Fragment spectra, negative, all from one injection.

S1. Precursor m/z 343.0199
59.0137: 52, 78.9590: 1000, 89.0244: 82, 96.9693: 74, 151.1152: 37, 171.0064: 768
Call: Best ion formula, uncertain: C6H17O12P2-. Confidence 0.86. It comes off at 9.0 min. CE 57.
Assigned peaks: 59.0137 = C2H3O2-; 78.9590 = O3P-; 89.0244 = C3H5O3-; 96.9693 = H2O4P-; 171.0064 = C3H8O6P- loss of C3H9O6P

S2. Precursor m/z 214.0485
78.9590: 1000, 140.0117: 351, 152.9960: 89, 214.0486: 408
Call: The ion is C5H13NO6P-. Confidence 1.00. It comes off at 8.9 min. CE 57.
Assigned peaks: 78.9590 = O3P- loss of C5H13NO3; 140.0117 = C2H7NO4P- loss of C3H6O2; 152.9960 = C3H6O5P- loss of C2H7NO; 214.0486 = C5H13NO6P- precursor

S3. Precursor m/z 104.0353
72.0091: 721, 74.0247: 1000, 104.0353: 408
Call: Likely formula C3H7NO3 ([M-H]-, ion C3H6NO3-). Confidence 0.96. It comes off at 8.6 min. CE 57.
Structure candidates for C3H7NO3 [M-H]-, most likely first: SERINE, NC(CO)C(=O)O, p=0.44; 2,3-dihydroxypropanamide, NC(=O)C(O)CO, p=0.12; something else, p=0.44
Assigned peaks: 72.0091 = C2H2NO2- loss of CH4O; 74.0247 = C2H4NO2- loss of CH2O; 104.0353 = C3H6NO3- precursor

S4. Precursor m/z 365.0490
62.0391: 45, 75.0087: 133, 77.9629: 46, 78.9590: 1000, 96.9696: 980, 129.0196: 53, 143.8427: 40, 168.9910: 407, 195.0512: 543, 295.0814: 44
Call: The ion is C9H18O13P-. Confidence 0.99. It comes off at 8.8 min. CE 57.
Assigned peaks: 75.0087 = C2H3O3-; 78.9590 = O3P-; 96.9696 = H2O4P-; 129.0196 = C5H5O4-; 168.9910 = C3H6O6P- loss of C6H12O7; 195.0512 = C6H11O7- loss of C3H7O6P

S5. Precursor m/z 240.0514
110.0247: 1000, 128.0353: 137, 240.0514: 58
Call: The ion is best explained as C10H10NO6-. It comes off at 8.6 min. CE 57.
Assigned peaks: 110.0247 = C5H4NO2- loss of C5H6O4; 128.0353 = C5H6NO3- loss of C5H4O3; 240.0514 = C10H10NO6- precursor

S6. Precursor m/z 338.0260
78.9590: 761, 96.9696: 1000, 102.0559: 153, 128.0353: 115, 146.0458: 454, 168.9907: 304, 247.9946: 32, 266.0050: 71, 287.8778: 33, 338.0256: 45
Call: Likely formula C8H16NO10P ([M+Na-2H]-, ion C8H14NNaO10P-). Another ion of the same compound would help confirm this. Confidence 0.92. It comes off at 8.8 min. CE 57.
Assigned peaks: 78.9590 = O3P-; 96.9696 = H2O4P-; 102.0559 = C4H8NO2-; 128.0353 = C5H6NO3-; 146.0458 = C5H8NO4- loss of C3H6NaO6P; 266.0050 = C5H10NNaO8P- loss of C3H4O2; 338.0256 = C8H14NNaO10P- precursor

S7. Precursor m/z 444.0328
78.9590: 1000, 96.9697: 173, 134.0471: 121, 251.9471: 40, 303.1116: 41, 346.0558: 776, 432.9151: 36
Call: Likely formula C10H17N5O11P2 ([M-H]-, ion C10H16N5O11P2-). Confidence 0.72. It comes off at 9.0 min. CE 57.
Structure candidates for C10H17N5O11P2 [M-H]-, most likely first: Nc1ncnc2c1NC(O)N2C1OC(COP(=O)(O)OP(=O)(O)O)C(O)C1O, p=0.12; NC1=NC(OP(=O)(O)O)c2ncn(C3OC(COP(=O)(O)O)C(O)C3O)c2N1 (in silico), p=0.09; N=C1Nc2c(ncn2C2OC(COP(=O)(O)OP(=O)(O)O)C(O)C2O)C(O)N1, p=0.08; something else, p=0.71
Assigned peaks: 78.9590 = O3P-; 96.9697 = H2O4P-; 134.0471 = C5H4N5-; 346.0558 = C10H13N5O7P- loss of H3PO4

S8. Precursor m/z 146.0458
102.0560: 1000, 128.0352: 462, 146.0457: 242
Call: Likely formula C5H9NO4 ([M-H]-, ion C5H8NO4-). Likely class: Carboxylic acids and derivatives. Confidence 0.97. It comes off at 8.8 min. CE 57.
Structure candidates for C5H9NO4 [M-H]-, most likely first: glutamic acid, NC(CCC(=O)O)C(=O)O, p=0.44; threo-beta-Methylaspartic acid, CC(C(=O)O)C(N)C(=O)O, p=0.10; 3-Aminopentanedioic acid, NC(CC(=O)O)CC(=O)O, p=0.08; N-methyl-d-aspartic acid, CNC(CC(=O)O)C(=O)O, p=0.05; something else, p=0.33
Assigned peaks: 102.0560 = C4H8NO2- loss of CO2; 128.0352 = C5H6NO3- loss of H2O; 146.0457 = C5H8NO4- precursor

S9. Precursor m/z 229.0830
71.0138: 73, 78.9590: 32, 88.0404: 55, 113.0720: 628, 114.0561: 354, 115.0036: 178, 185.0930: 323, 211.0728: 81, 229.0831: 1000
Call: The ion is C9H13N2O5-. Confidence 1.00. It comes off at 8.6 min. CE 57.
Assigned peaks: 71.0138 = C3H3O2- loss of C6H10N2O3; 88.0404 = C3H6NO2- loss of C6H7NO3; 113.0720 = C5H9N2O- loss of C4H4O4; 114.0561 = C5H8NO2- loss of C4H5NO3; 115.0036 = C4H3O4- loss of C5H10N2O; 185.0930 = C8H13N2O3- loss of CO2; 211.0728 = C9H11N2O4- loss of H2O; 229.0831 = C9H13N2O5- precursor

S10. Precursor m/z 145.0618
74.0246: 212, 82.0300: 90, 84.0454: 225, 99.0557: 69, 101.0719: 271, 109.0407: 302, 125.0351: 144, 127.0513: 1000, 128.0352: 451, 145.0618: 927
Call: [M-H]- of Glutamine (C5H10N2O3); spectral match. OC(=N)CCC(N)C(=O)O The isomer Ala-gly (CC(N)C(=O)NCC(=O)O) fits about as well. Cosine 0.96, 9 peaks. It comes off at 8.6 min. CE 57.
Assigned peaks: 74.0246 = C2H4NO2- loss of C3H5NO; 82.0300 = C4H4NO- loss of CH5NO2; 84.0454 = C4H6NO- loss of CH3NO2; 99.0557 = C4H7N2O- loss of CH2O2; 101.0719 = C4H9N2O- loss of CO2; 109.0407 = C5H5N2O- loss of 2 H2O; 127.0513 = C5H7N2O2- loss of H2O; 128.0352 = C5H6NO3- loss of NH3; 145.0618 = C5H9N2O3- precursor

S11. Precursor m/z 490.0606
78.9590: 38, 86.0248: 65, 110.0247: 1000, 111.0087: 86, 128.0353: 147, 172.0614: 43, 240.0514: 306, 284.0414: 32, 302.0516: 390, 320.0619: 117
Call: Ion C14H21NO16P-; neutral C14H22NO16P, RDBE 5; structure open. It comes off at 8.7 min. CE 57.
Assigned peaks: 86.0248 = C3H4NO2-; 110.0247 = C5H4NO2-; 111.0087 = C5H3O3-; 128.0353 = C5H6NO3-; 172.0614 = C7H10NO4-; 240.0514 = C10H10NO6-; 302.0516 = C11H12NO9- loss of C3H9O7P; 320.0619 = C11H14NO10- loss of C3H7O6P

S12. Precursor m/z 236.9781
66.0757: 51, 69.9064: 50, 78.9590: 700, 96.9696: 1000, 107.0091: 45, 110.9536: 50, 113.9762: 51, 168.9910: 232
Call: The ion is C4H7NaO8P-. Another ion of the same compound would help confirm this. Confidence 0.98. It comes off at 8.7 min. CE 57.
Assigned peaks: 78.9590 = O3P- loss of C4H7NaO5; 96.9696 = H2O4P- loss of C4H5NaO4; 168.9910 = C3H6O6P- loss of CHNaO2

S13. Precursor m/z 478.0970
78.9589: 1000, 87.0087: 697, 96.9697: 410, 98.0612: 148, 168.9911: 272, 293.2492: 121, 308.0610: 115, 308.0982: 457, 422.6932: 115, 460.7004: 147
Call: Formula only (level 4): C14H26NO15P, [M-H]-. It comes off at 8.9 min. CE 57.
Assigned peaks: 78.9589 = O3P-; 87.0087 = C3H3O3-; 96.9697 = H2O4P-; 98.0612 = C5H8NO-; 168.9911 = C3H6O6P-; 308.0982 = C11H18NO9- loss of C3H7O6P

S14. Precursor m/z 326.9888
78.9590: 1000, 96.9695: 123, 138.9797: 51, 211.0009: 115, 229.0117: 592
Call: Likely formula C5H14O12P2 ([M-H]-, ion C5H13O12P2-). Confidence 0.94. It comes off at 9.2 min. CE 57.
Structure candidates for C5H14O12P2 [M-H]-, most likely first: O=P(O)(O)OCC(O)C(O)C(O)(O)COP(=O)(O)O, p=0.06; O=P(O)(O)OCC(O)C(O)C(O)C(O)OP(=O)(O)O (in silico), p=0.05; something else, p=0.89
Assigned peaks: 78.9590 = O3P-; 96.9695 = H2O4P-; 138.9797 = C2H4O5P- loss of C3H9O7P; 229.0117 = C5H10O8P- loss of H3PO4

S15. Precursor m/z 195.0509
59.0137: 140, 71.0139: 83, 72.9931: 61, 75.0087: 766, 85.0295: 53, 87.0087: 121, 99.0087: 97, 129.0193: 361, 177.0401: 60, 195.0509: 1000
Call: C6H12O7, [M-H]-: Gluconic acid or an isomer (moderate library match). O=C(O)C(O)C(O)C(O)C(O)CO. Compound class: Organooxygen compounds. It comes off at 8.8 min. CE 57.
Assigned peaks: 59.0137 = C2H3O2- loss of C4H8O5; 71.0139 = C3H3O2- loss of C3H8O5; 72.9931 = C2HO3- loss of C4H10O4; 75.0087 = C2H3O3- loss of C4H8O4; 85.0295 = C4H5O2- loss of C2H6O5; 87.0087 = C3H3O3- loss of C3H8O4; 99.0087 = C4H3O3- loss of C2H8O4; 129.0193 = C5H5O4- loss of CH6O3; 177.0401 = C6H9O6- loss of H2O; 195.0509 = C6H11O7- precursor

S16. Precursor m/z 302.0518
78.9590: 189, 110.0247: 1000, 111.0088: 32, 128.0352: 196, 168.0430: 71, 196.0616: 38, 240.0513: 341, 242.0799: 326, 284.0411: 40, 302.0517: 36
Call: Likely formula C11H13NO9 ([M-H]-, ion C11H12NO9-). Likely class: Carboxylic acids and derivatives. Confidence 0.95. It comes off at 8.6 min. CE 57.
Structure candidates for C11H13NO9 [M-H]-, most likely first: O=C(O)CCC(C(=O)O)N1C(=O)CC(O)(CC(=O)O)C1=O, p=0.12; O=C(O)C=C(CC(=O)NC(CCC(=O)O)C(=O)O)C(=O)O (in silico), p=0.11; something else, p=0.77
Assigned peaks: 110.0247 = C5H4NO2- loss of C6H8O7; 128.0352 = C5H6NO3- loss of C6H6O6; 240.0513 = C10H10NO6- loss of CH2O3; 284.0411 = C11H10NO8- loss of H2O; 302.0517 = C11H12NO9- precursor

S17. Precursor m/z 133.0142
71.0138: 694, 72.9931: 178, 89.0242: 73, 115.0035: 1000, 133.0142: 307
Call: The ion is C4H5O5-. Likely class: Hydroxy acids and derivatives. Confidence 1.00. It comes off at 8.8 min. CE 57.
Assigned peaks: 71.0138 = C3H3O2- loss of CH2O3; 72.9931 = C2HO3- loss of C2H4O2; 89.0242 = C3H5O3- loss of CO2; 115.0035 = C4H3O4- loss of H2O; 133.0142 = C4H5O5- precursor

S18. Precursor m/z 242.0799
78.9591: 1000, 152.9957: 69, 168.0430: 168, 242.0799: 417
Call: The ion is C7H17NO6P-. Confidence 1.00. It comes off at 8.6 min. CE 57.
Assigned peaks: 78.9591 = O3P- loss of C7H17NO3; 152.9957 = C3H6O5P- loss of C4H11NO; 168.0430 = C4H11NO4P- loss of C3H6O2; 242.0799 = C7H17NO6P- precursor

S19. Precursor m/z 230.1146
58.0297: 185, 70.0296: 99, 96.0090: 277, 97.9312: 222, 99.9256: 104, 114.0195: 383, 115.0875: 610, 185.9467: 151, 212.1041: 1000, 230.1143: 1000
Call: The ion is C9H16N3O4-. Likely class: Carboxylic acids and derivatives. Confidence 1.00. It comes off at 8.6 min. CE 57.
Assigned peaks: 58.0297 = C2H4NO- loss of C7H12N2O3; 70.0296 = C3H4NO- loss of C6H12N2O3; 96.0090 = C4H2NO2- loss of C5H14N2O2; 114.0195 = C4H4NO3- loss of C5H12N2O; 115.0875 = C5H11N2O- loss of C4H5NO3; 212.1041 = C9H14N3O3- loss of H2O; 230.1143 = C9H16N3O4- precursor

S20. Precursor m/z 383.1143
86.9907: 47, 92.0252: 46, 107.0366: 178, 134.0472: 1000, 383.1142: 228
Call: Neutral formula C14H20N6O5S ([M-H]-); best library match S-adenosylhomocysteine, SMILES Nc1ncnc2c1ncn2C1OC(CSCCC(N)C(=O)O)C(O)C1O. No standard was run, so an isomer is possible. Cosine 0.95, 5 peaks. It comes off at 8.7 min. CE 57.
Assigned peaks: 86.9907 = C3H3OS-; 92.0252 = C4H2N3-; 107.0366 = C4H3N4-; 134.0472 = C5H4N5- deprotonated adenine; 383.1142 = C14H19N6O5S- precursor

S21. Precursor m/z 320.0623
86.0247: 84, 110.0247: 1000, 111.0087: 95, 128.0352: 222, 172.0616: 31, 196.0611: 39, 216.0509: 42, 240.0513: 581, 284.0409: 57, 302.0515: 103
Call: The ion is C11H14NO10-. Likely class: Carboxylic acids and derivatives. Confidence 1.00. It comes off at 8.7 min. CE 57.
Assigned peaks: 86.0247 = C3H4NO2-; 110.0247 = C5H4NO2-; 111.0087 = C5H3O3-; 128.0352 = C5H6NO3- loss of C6H8O7; 216.0509 = C8H10NO6- loss of C3H4O4; 240.0513 = C10H10NO6- loss of CH4O4; 284.0409 = C11H10NO8- loss of 2 H2O; 302.0515 = C11H12NO9- loss of H2O

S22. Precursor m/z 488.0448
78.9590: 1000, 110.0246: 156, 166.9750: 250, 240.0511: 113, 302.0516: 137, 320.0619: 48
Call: Best ion formula, uncertain: C14H19NO16P-. Confidence 0.53. It comes off at 9.1 min. CE 57.
Assigned peaks: 78.9590 = O3P-; 110.0246 = C5H4NO2-; 166.9750 = C3H4O6P-; 240.0511 = C10H10NO6-; 302.0516 = C11H12NO9- loss of C3H7O7P; 320.0619 = C11H14NO10- loss of C3H5O6P

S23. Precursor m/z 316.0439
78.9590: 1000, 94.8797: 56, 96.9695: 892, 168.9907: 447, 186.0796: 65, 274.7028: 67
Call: Likely formula C8H16NO10P ([M-H]-, ion C8H15NO10P-). Confidence 0.98. It comes off at 8.8 min. CE 57.
Assigned peaks: 78.9590 = O3P-; 96.9695 = H2O4P-; 168.9907 = C3H6O6P- loss of C5H9NO4

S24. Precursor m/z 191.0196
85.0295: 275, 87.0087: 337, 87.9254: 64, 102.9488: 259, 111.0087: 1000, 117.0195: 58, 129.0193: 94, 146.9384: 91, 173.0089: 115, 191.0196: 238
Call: Neutral formula C6H8O7 ([M-H]-); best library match Citric acid, SMILES O=C(O)CC(O)(CC(=O)O)C(=O)O. Stereochemistry is not determined. Compound class: Organic acids and derivatives / Carboxylic acids and derivatives. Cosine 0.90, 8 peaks. It comes off at 9.0 min. CE 57.
Assigned peaks: 85.0295 = C4H5O2- loss of C2H2O5; 87.0087 = C3H3O3- loss of C3H4O4; 111.0087 = C5H3O3- loss of CH4O4; 129.0193 = C5H5O4- loss of CH2O3; 173.0089 = C6H5O6- loss of H2O; 191.0196 = C6H7O7- precursor

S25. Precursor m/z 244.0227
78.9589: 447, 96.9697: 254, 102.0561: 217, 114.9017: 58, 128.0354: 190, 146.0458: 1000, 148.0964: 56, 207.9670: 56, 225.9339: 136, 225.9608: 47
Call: Best ion formula, uncertain: C5H11NO8P-. Likely class: Carboxylic acids and derivatives. Confidence 0.72. It comes off at 8.8 min. CE 57.
Assigned peaks: 78.9589 = O3P- loss of C5H11NO5; 96.9697 = H2O4P- loss of C5H9NO4; 102.0561 = C4H8NO2- loss of CH3O6P; 128.0354 = C5H6NO3- loss of H5O5P; 146.0458 = C5H8NO4- loss of H3PO4

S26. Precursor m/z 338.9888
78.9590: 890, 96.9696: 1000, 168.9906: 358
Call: The ion is C6H13O12P2-. Confidence 1.00. It comes off at 8.7 min. CE 57.
Assigned peaks: 78.9590 = O3P-; 96.9696 = H2O4P-; 168.9906 = C3H6O6P- loss of C3H7O6P

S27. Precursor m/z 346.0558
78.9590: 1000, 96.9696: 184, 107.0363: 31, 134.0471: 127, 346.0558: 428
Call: [M-H]- of adenosine 5'-monophosphate (C10H14N5O7P); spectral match. Nc1ncnc2c1ncn2C1OC(COP(=O)(O)O)C(O)C1O Alternative with the same formula: 3'-AMP (Nc1ncnc2c1ncn2C1OC(CO)C(OP(=O)(O)O)C1O). (Nucleosides, nucleotides, and analogues / Purine nucleotides). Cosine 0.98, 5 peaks. It comes off at 9.1 min. CE 57.
Assigned peaks: 78.9590 = O3P-; 96.9696 = H2O4P-; 107.0363 = C4H3N4-; 134.0471 = C5H4N5-; 346.0558 = C10H13N5O7P- precursor

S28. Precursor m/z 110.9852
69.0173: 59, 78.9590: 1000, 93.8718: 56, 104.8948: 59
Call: Likely formula CH5O4P ([M-H]-, ion CH4O4P-). Confidence 0.94. It comes off at 8.5 min. CE 57.
Structure candidates for CH5O4P [M-H]-, most likely first: Methyl dihydrogen phosphate, COP(=O)(O)O, p=0.47; (Hydroxymethyl)phosphonic acid, O=P(O)(O)CO, p=0.19; something else, p=0.34
Assigned peaks: 78.9590 = O3P- loss of CH4O

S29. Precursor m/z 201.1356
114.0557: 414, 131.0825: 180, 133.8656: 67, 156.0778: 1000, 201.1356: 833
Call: Likely formula C8H18N4O2 ([M-H]-, ion C8H17N4O2-). Confidence 1.00. It comes off at 8.9 min. CE 57.
Structure candidates for C8H18N4O2 [M-H]-, most likely first: N,N-dimethylarginine, [H]N=C(NCCCC(N)C(=O)O)N(C)C, p=0.14; something else, p=0.86
Assigned peaks: 114.0557 = C5H8NO2- loss of C3H9N3; 131.0825 = C5H11N2O2- loss of C3H6N2; 156.0778 = C6H10N3O2- loss of C2H7N; 201.1356 = C8H17N4O2- precursor

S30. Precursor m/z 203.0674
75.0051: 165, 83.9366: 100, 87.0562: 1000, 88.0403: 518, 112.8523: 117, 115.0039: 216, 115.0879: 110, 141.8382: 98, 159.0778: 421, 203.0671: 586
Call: The ion is C7H11N2O5-. Likely class: Carboxylic acids and derivatives. Confidence 1.00. It comes off at 9.0 min. CE 57.
Assigned peaks: 87.0562 = C3H7N2O- loss of C4H4O4; 88.0403 = C3H6NO2- loss of C4H5NO3; 115.0039 = C4H3O4- loss of C3H8N2O; 115.0879 = C5H11N2O- loss of C2O4; 159.0778 = C6H11N2O3- loss of CO2; 203.0671 = C7H11N2O5- precursor

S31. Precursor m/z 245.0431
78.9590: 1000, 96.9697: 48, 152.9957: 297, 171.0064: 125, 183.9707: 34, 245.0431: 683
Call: The ion is C6H14O8P-. Confidence 1.00. It comes off at 8.6 min. CE 57.
Assigned peaks: 78.9590 = O3P- loss of C6H14O5; 96.9697 = H2O4P- loss of C6H12O4; 152.9957 = C3H6O5P- loss of C3H8O3; 171.0064 = C3H8O6P- loss of C3H6O2; 245.0431 = C6H14O8P- precursor

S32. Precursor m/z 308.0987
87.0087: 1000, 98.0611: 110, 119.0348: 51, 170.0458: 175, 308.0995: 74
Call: Level 2: N-acetylneuraminate | C11H19NO9 | [M-H]- | CC(=O)NC1C(O)CC(O)(C(=O)O)OC1C(O)C(O)CO The spectrum does not separate it from Aceneuramic acid (CC(=O)NC(C(O)CC(=O)C(=O)O)C(O)C(O)C(O)CO). It comes off at 8.9 min. CE 57.
Assigned peaks: 87.0087 = C3H3O3-; 98.0611 = C5H8NO-; 119.0348 = C4H7O4- loss of C7H11NO5; 170.0458 = C7H8NO4- loss of C4H10O5; 308.0995 = C11H18NO9- precursor

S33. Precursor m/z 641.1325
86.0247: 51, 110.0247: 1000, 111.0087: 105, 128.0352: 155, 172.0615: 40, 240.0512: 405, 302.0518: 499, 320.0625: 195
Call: Likely formula C11H15NO10 ([2M-H]-, ion C22H29N2O20-). Another ion of the same compound would help confirm this. Confidence 0.93. It comes off at 8.6 min. CE 57.
Assigned peaks: 86.0247 = C3H4NO2-; 110.0247 = C5H4NO2-; 111.0087 = C5H3O3-; 128.0352 = C5H6NO3-; 240.0512 = C10H10NO6-; 302.0518 = C11H12NO9-; 320.0625 = C11H14NO10-

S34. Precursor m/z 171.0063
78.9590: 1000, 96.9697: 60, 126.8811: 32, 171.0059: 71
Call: Likely formula C3H9O6P ([M-H]-, ion C3H8O6P-). Confidence 1.00. It comes off at 8.9 min. CE 57.
Structure candidates for C3H9O6P [M-H]-, most likely first: Glycerol 3-phosphate, O=P(O)(O)OCC(O)CO, p=0.32; Glycerol 2-phosphate, O=P(O)(O)OC(CO)CO, p=0.13; 1,1-dihydroxypropan-2-yl dihydrogen phosphate, CC(OP(=O)(O)O)C(O)O, p=0.03; something else, p=0.52
Assigned peaks: 78.9590 = O3P- loss of C3H8O3; 96.9697 = H2O4P- loss of C3H6O2; 171.0059 = C3H8O6P- precursor

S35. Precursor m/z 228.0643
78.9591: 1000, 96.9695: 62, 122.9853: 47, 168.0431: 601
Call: The ion is C6H15NO6P-. Confidence 1.00. It comes off at 9.1 min. CE 57.
Assigned peaks: 78.9591 = O3P- loss of C6H15NO3; 96.9695 = H2O4P- loss of C6H13NO2; 122.9853 = C2H4O4P- loss of C4H11NO2; 168.0431 = C4H11NO4P- loss of C2H4O2

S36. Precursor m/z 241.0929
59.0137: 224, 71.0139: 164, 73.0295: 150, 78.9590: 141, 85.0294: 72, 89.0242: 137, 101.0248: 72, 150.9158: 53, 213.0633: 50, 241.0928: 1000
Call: Likely formula C8H18O8 ([M-H]-, ion C8H17O8-). Confidence 0.95. It comes off at 8.5 min. CE 57.
Structure candidates for C8H18O8 [M-H]-, most likely first: OCC(O)C(O)C(O)C(O)C(O)C(O)CO, p=0.28; octane-1,2,3,4,5,6,7,7-octol, CC(O)(O)C(O)C(O)C(O)C(O)C(O)CO, p=0.04; OCC(O)C(O)C(O)C(O)C(O)(CO)CO (in silico), p=0.03; something else, p=0.65
Assigned peaks: 59.0137 = C2H3O2- loss of C6H14O6; 71.0139 = C3H3O2- loss of C5H14O6; 73.0295 = C3H5O2- loss of C5H12O6; 85.0294 = C4H5O2- loss of C4H12O6; 89.0242 = C3H5O3- loss of C5H12O5; 101.0248 = C4H5O3- loss of C4H12O5; 241.0928 = C8H17O8- precursor

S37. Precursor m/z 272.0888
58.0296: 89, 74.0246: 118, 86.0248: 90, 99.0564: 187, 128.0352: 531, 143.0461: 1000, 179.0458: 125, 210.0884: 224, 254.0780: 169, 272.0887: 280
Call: The ion is C10H14N3O6-. Confidence 1.00. It comes off at 9.1 min. CE 57.
Assigned peaks: 58.0296 = C2H4NO-; 74.0246 = C2H4NO2- loss of C8H10N2O4; 86.0248 = C3H4NO2- loss of C7H10N2O4; 99.0564 = C4H7N2O- loss of C6H7NO5; 128.0352 = C5H6NO3- loss of C5H8N2O3; 143.0461 = C5H7N2O3- loss of C5H7NO3; 179.0458 = C8H7N2O3- loss of C2H7NO3; 210.0884 = C9H12N3O3- loss of CH2O3; 254.0780 = C10H12N3O5- loss of H2O; 272.0887 = C10H14N3O6- precursor

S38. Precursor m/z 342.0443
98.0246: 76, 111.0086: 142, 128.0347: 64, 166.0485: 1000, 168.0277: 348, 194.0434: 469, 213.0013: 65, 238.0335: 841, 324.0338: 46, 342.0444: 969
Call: Likely formula C11H15NO10 ([M+Na-2H]-, ion C11H13NNaO10-). Likely class: Carboxylic acids and derivatives. Another ion of the same compound would help confirm this. Confidence 0.93. It comes off at 8.7 min. CE 57.
Assigned peaks: 98.0246 = C4H4NO2-; 111.0086 = C5H3O3-; 128.0347 = C5H6NO3-; 166.0485 = C6H9NNaO3- loss of C5H4O7; 168.0277 = C5H7NNaO4- loss of C6H6O6; 194.0434 = C7H9NNaO4- loss of C4H4O6; 213.0013 = C6H6NaO7- loss of C5H7NO3; 238.0335 = C8H9NNaO6- loss of C3H4O4; 324.0338 = C11H11NNaO9- loss of H2O; 342.0444 = C11H13NNaO10- precursor

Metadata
Source: Homo sapiens; Rickettsia parkeri
Acquired on: Thermo Q Exactive HF hybrid Orbitrap
Strain: A549
Time: 4 days
Treatment: Rickettsia parkeri infection
Material: A549 cells
Sample metadata: genotype: Rickettsia parkeri & human
Project: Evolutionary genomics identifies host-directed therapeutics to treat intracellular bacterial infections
